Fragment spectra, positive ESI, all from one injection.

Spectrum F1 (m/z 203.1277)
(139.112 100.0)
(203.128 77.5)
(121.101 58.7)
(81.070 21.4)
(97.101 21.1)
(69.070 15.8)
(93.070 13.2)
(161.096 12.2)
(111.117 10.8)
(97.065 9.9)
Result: [M+H]+ of C10H18O4. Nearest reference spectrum Sebacic acid, OC(=O)CCCCCCCCC(=O)O; the fit is partial, so an isomer is as likely. Lipid shorthand: FA 10:1;O2. Eluted at 16.6 min.
Peaks: 69.070 C5H9+; 81.070 C6H9+; 93.070 C7H9+; 97.065 C6H9O+; 97.101 C7H13+; 111.117 C8H15+ (loss of C2H4O4); 121.101 C9H13+ (loss of CH6O4); 139.112 C9H15O+ (loss of CH2O2 + H2O); 203.128 C10H19O4+ precursor

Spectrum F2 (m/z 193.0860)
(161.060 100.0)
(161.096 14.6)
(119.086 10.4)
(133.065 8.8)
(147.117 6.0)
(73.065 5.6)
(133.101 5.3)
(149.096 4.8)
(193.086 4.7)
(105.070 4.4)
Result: The ion is C11H13O3+. Eluted at 16.6 min.
Peaks: 73.065 C4H9O+; 105.070 C8H9+ (loss of C3H4O3); 119.086 C9H11+ (loss of C2H2O3); 133.065 C9H9O+ (loss of C2H4O2); 149.096 C10H13O+ (loss of CO2); 161.060 C10H9O2+ (loss of CH4O); 193.086 C11H13O3+ precursor

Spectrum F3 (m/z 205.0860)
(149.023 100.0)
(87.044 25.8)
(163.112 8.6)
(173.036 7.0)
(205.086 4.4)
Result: The ion is C12H13O3+. Eluted at 16.5 min.
Peaks: 87.044 C4H7O2+; 149.023 C8H5O3+ (loss of C4H8); 205.086 C12H13O3+ precursor

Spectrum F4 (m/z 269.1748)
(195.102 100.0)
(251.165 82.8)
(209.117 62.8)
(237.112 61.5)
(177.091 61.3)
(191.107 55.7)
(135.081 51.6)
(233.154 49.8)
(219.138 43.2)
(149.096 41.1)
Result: The ion is C15H25O4+. Eluted at 16.6 min.
Peaks: 135.081 C9H11O+; 149.096 C10H13O+; 191.107 C12H15O2+ (loss of C3H10O2); 195.102 C11H15O3+ (loss of C4H10O); 209.117 C12H17O3+ (loss of C3H8O); 219.138 C14H19O2+ (loss of CH6O2); 233.154 C15H21O2+ (loss of 2 H2O); 251.165 C15H23O3+ (loss of H2O)

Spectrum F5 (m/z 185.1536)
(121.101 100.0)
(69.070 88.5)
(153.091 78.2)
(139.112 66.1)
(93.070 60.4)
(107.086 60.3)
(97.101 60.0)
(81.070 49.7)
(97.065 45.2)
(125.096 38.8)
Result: Ion C11H21O2+, likely [M+H]+ of C11H20O2; structure open. Eluted at 16.6 min.
Peaks: 69.070 C5H9+; 81.070 C6H9+; 93.070 C7H9+ (loss of C4H12O2); 97.065 C6H9O+ (loss of C5H12O); 97.101 C7H13+ (loss of C4H8O2); 107.086 C8H11+ (loss of C3H10O2); 121.101 C9H13+ (loss of C2H8O2); 125.096 C8H13O+ (loss of C3H8O); 139.112 C9H15O+ (loss of C2H6O)

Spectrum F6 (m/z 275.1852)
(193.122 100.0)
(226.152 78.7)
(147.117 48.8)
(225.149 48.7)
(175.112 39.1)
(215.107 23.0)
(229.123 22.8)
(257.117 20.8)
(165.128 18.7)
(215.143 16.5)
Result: Ion C14H27O5+, likely [M+H]+ of C14H26O5; structure open. Eluted at 16.6 min.
Peaks: 147.117 C11H15+; 165.128 C11H17O+; 175.112 C12H15O+; 193.122 C12H17O2+ (loss of C2H10O3); 225.149 C13H21O3+ (loss of CH6O2)

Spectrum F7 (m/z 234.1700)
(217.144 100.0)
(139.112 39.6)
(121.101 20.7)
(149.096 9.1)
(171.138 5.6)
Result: The ion is C11H24NO4+. Eluted at 16.6 min.
Peaks: 121.101 C9H13+; 139.112 C9H15O+ (loss of C2H9NO3); 149.096 C10H13O+ (loss of CH11NO3); 171.138 C10H19O2+ (loss of CH5NO2); 217.144 C11H21O4+ (loss of NH3)

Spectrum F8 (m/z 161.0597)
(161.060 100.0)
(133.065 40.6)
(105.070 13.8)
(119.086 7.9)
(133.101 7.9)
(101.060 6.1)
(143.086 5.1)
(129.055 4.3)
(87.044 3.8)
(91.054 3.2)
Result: The ion is C10H9O2+. Eluted at 16.6 min.
Peaks: 91.054 C7H7+ (loss of C3H2O2); 105.070 C8H9+ (loss of C2O2); 133.065 C9H9O+ (loss of CO); 161.060 C10H9O2+ precursor

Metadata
Source given for the study: environmental samples
Sample: extract: PPL solid-phase extraction; method: laboratory 24; material: marine dissolved organic matter, PPL extract
Title: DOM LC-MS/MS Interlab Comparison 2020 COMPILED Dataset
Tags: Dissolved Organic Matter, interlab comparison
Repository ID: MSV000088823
